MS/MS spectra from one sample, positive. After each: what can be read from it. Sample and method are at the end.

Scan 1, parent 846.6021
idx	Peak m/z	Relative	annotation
1	846.599	10000	precursor
2	759.574	1411
3	184.073	1278	C5H15NO4P+
4	788.608	193
5	758.579	123
6	787.482	77
7	787.448	75
8	758.548	69	C45H77NO6P+ (loss of C4H8O2)
9	787.598	53
10	125.001	52
11	780.560	52
12	185.076	51
13	787.521	51
Interpretation: Level 4: C49H85NO8P+. Retention time: 6.7 min.

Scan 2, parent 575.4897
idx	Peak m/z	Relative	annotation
1	558.462	10000	C34H60N3O3+ (loss of NH3)
2	292.205	522	C21H26N+
3	413.281	257
4	540.460	255
Interpretation: Best ion formula, uncertain: C34H63N4O3+. Confidence 0.51. Retention time: 4.9 min.

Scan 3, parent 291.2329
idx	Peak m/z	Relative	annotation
1	291.233	10000	precursor
2	273.222	7930	C19H29O+ (loss of H2O)
3	147.117	4377	C11H15+
4	255.212	2207	C19H27+ (loss of 2 H2O)
5	167.143	1395	C11H19O+
6	119.086	1024	C9H11+
7	245.225	815
8	159.116	779
9	199.149	542
10	145.102	510	C11H13+
11	109.100	501
12	105.070	493	C8H9+
13	135.118	392	C10H15+
14	149.131	347
15	121.102	333	C9H13+
16	171.117	308
17	195.138	296
18	107.086	291
19	229.193	287
20	191.141	282
21	133.103	279
22	173.132	266
23	131.086	246
24	91.056	242
25	127.112	240
26	165.129	234
27	187.148	227
28	123.115	226
29	93.070	222
30	143.086	214
31	157.103	208
32	215.180	202
33	129.070	200
34	175.146	199
35	81.072	186
36	95.087	182
Interpretation: Ion C19H31O2+, likely [M+H]+ of C19H30O2; structure open. Confidence 0.94. Retention time: 1.7 min.

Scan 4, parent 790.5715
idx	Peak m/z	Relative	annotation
1	790.573	10000	precursor
2	649.522	1516
3	184.073	1466	C5H15NO4P+
4	782.573	759
5	369.353	577	C27H45+
6	607.470	203
7	404.388	175	C27H50NO+
8	732.552	169
9	731.468	150
10	788.035	88
11	601.517	79
12	648.544	60
13	703.568	56
14	781.542	53
15	780.538	51
Interpretation: Lipid: PC O-38:7 (C46H80NO7P, [M+H]+). Retention time: 6.0 min.

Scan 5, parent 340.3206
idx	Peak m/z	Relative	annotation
1	323.295	10000	C21H39O2+ (loss of NH3)
2	340.319	1639	precursor
3	305.286	1035	C21H37O+ (loss of H2O + NH3)
4	239.203	547
5	137.095	503
6	151.112	497	C10H15O+
7	109.102	481	C8H13+
8	113.062	480
9	155.101	425
10	137.133	404	C10H17+
11	193.199	387
12	165.125	369
13	225.186	341
14	151.148	335
15	71.085	332
16	207.171	327
17	249.259	320
18	123.116	319
19	323.167	318
20	277.283	316
21	323.209	273
22	127.072	257
23	123.083	253
24	95.088	234
25	88.110	214
26	197.157	213
27	109.065	211
Interpretation: Composition C21H42NO2+; not identified further. Confidence 0.99. Retention time: 3.4 min.

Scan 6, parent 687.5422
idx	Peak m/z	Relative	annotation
1	687.548	10000	precursor
2	184.073	4065	C5H15NO4P+
3	479.277	250
4	600.493	210
5	583.225	207
6	104.107	194	C5H14NO+
7	285.178	193
8	195.136	159
9	88.112	107
10	71.084	96
11	125.001	96
12	59.066	88
Interpretation: Lipid: SM 33:2;O2 (C38H75N2O6P, [M+H]+). Sum composition; the individual chains are not resolved. Retention time: 5.0 min.

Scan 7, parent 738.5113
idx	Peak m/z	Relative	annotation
1	184.073	10000	C5H15NO4P+
2	597.485	6709
3	679.462	987
4	555.479	781	C37H63O3+
5	679.493	370
6	597.528	347
Interpretation: Composition C41H73NO8P+; not identified further. Likely class: Glycerophospholipids. Confidence 0.97. Retention time: 5.7 min.

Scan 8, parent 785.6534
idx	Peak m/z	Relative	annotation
1	184.073	10000	C5H15NO4P+
2	185.076	4068
3	783.083	1447
4	125.000	985	C2H6O4P+
5	523.361	338
6	86.098	336
7	522.354	237
8	602.524	221
Interpretation: Fragments are those of a sphingomyelin. Mass fits SM 40:2;O2, C45H89N2O6P, as [M+H]+. Retention time: 6.5 min.

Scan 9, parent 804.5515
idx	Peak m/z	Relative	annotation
1	804.551	10000	precursor
2	745.479	1665	C41H71NaO8P+ (loss of C3H9N)
3	621.486	1411
4	599.503	284
5	184.073	124
6	146.982	113	C2H5NaO4P+
7	801.980	79
Interpretation: Ion C44H80NNaO8P+, likely [M+Na]+ of C44H80NO8P; structure open. Likely class: Glycerophospholipids. Confidence 0.92. Retention time: 6.0 min.

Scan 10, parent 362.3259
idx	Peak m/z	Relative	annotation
1	327.290	10000	C20H39O3+ (loss of H2O + NH3)
2	345.301	5674	C20H41O4+ (loss of NH3)
3	253.253	2026	C17H33O+
4	362.327	1709	precursor
5	271.264	538	C17H35O2+ (loss of C3H9NO2)
6	95.086	342
7	57.073	327
8	71.087	304
9	109.102	213
10	85.103	206
11	123.117	205
Interpretation: Composition C20H44NO4+; not identified further. Likely class: Glycerolipids. Confidence 1.00. Retention time: 3.2 min.

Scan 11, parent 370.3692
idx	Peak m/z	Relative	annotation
1	88.113	10000	C5H14N+
2	329.244	6509
3	353.343	5942	C23H45O2+ (loss of NH3)
4	370.366	3442	precursor
5	335.335	1377
6	335.238	730
7	317.291	710
8	353.315	578
9	353.296	500
10	151.148	490	C11H19+
11	100.116	425
12	137.135	374
13	293.284	364
14	88.076	324
15	352.321	299
16	85.105	294
17	311.177	281
18	307.296	280
19	69.074	243
20	123.077	236
21	123.117	236
22	193.200	222
Interpretation: Composition C23H48NO2+; not identified further. Confidence 0.97. Retention time: 3.1 min.

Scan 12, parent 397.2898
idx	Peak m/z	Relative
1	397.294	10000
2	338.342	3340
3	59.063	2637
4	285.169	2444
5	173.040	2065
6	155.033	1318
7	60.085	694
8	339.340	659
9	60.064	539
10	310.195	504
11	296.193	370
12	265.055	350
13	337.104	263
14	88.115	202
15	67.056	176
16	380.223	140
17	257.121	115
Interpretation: Unassigned. Retention time: 4.5 min.

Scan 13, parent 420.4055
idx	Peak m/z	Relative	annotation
1	403.378	10000	C24H51O4+ (loss of NH3)
2	420.403	3780	precursor
3	149.023	2486
4	71.087	1425
5	151.097	1311	C6H15O4+
6	276.165	1229
7	150.027	1150
8	85.102	975	C6H13+
9	127.149	900	C9H19+
10	89.060	860
11	275.167	807
12	57.075	759
13	325.040	560
14	133.086	507
15	294.173	444
16	313.005	425
17	293.175	291
18	128.151	267
19	72.092	236
20	341.343	222
21	86.107	222
22	294.992	206
Interpretation: Ion C24H54NO4+, likely [M+NH4]+ of C24H50O4; structure open. Confidence 0.96. Retention time: 4.7 min.
Possible structures for C24H50O4 [M+NH4]+ (probability): 30% 2-[2-(2-octadecoxyethoxy)ethoxy]ethanol, CCCCCCCCCCCCCCCCCCOCCOCCOCCO; 3% CC(CCOCCOCCOCCOCCC(C)CC(C)(C)C)CC(C)(C)C; 67% something else

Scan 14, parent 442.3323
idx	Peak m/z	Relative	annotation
1	425.305	10000	C28H41O3+ (loss of NH3)
2	369.243	6387	C24H33O3+ (loss of C4H11N)
3	313.180	3687	C20H25O3+
4	442.335	3081	precursor
5	257.116	2047
6	425.395	444
7	57.073	381
8	425.438	343
9	100.117	243
Interpretation: Composition C28H44NO3+; not identified further. Confidence 0.98. Retention time: 5.1 min.

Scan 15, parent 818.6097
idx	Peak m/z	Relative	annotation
1	818.599	10000	precursor
2	184.074	1335	C5H15NO4P+
3	760.580	1234	C46H81O6P+•
4	759.496	497
5	635.502	453
6	810.597	88
7	806.571	87
8	784.589	54
9	808.591	54
10	759.569	54	C46H80O6P+ (loss of C2H5NO)
11	809.584	52
Interpretation: Lipid: PC O-40:7 (C48H84NO7P, [M+H]+). Retention time: 6.6 min.

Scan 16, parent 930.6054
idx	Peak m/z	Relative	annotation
1	653.548	10000
2	913.578	1179	C49H86O13P+ (loss of NH3)
3	830.574	561
4	831.571	237
5	870.507	212
Interpretation: PI 40:5, C49H85O13P, [M+NH4]+; phosphatidylinositol by its class-specific fragments. Retention time: 5.8 min.

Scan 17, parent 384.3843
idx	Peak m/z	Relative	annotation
1	367.358	10000	C24H47O2+ (loss of NH3)
2	384.383	3696	precursor
3	349.345	1855	C24H45O+ (loss of H2O + NH3)
4	283.264	1118	C18H35O2+
5	213.185	1037	C13H25O2+
6	227.201	952	C14H27O2+
7	255.232	862	C16H31O2+
8	57.075	696
9	241.223	680
10	255.125	659
11	311.292	633
12	181.160	610
13	153.127	598
14	199.169	596	C12H23O2+
15	171.139	586	C10H19O2+
16	265.250	576
17	167.144	530	C11H19O+
18	209.190	526	C14H25O+
19	195.173	526
20	269.246	522
21	185.153	492
22	177.167	461
23	71.090	446
24	69.073	444
25	163.151	429
26	143.107	399
27	88.112	392
28	223.205	380
29	111.081	378
30	97.101	369
31	367.227	361
32	85.100	355
33	83.088	343
34	241.209	336
35	149.133	330
36	135.118	311
Interpretation: Composition C24H50NO2+; not identified further. Likely class: Fatty Acyls. Confidence 0.99. Retention time: 4.8 min.

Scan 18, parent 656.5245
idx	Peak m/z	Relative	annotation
1	656.524	10000	precursor
2	337.273	8472	C21H37O3+
3	639.494	2434
4	621.490	1539	C41H65O4+ (loss of H2O + NH3)
5	359.257	1462	C23H35O3+
6	591.377	1073
7	285.221	856	C20H29O+
8	309.046	535
9	267.209	527
10	639.548	352
11	201.161	298
12	337.076	286
13	339.296	254
14	173.132	244
15	131.083	244
16	621.422	231
17	145.099	208
18	361.280	206
19	161.132	204
20	335.273	198
21	133.101	187
22	336.205	180
Interpretation: Level 3: DG 18:2_20:5 | C41H66O5 | [M+NH4]+. Retention time: 6.8 min.

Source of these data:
Organism: Mus musculus
Study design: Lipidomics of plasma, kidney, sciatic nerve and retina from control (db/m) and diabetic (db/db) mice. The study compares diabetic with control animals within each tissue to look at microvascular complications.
Sample metadata: genotype: db/db; health: diabetic; material: plasma; enos background: +/+
Data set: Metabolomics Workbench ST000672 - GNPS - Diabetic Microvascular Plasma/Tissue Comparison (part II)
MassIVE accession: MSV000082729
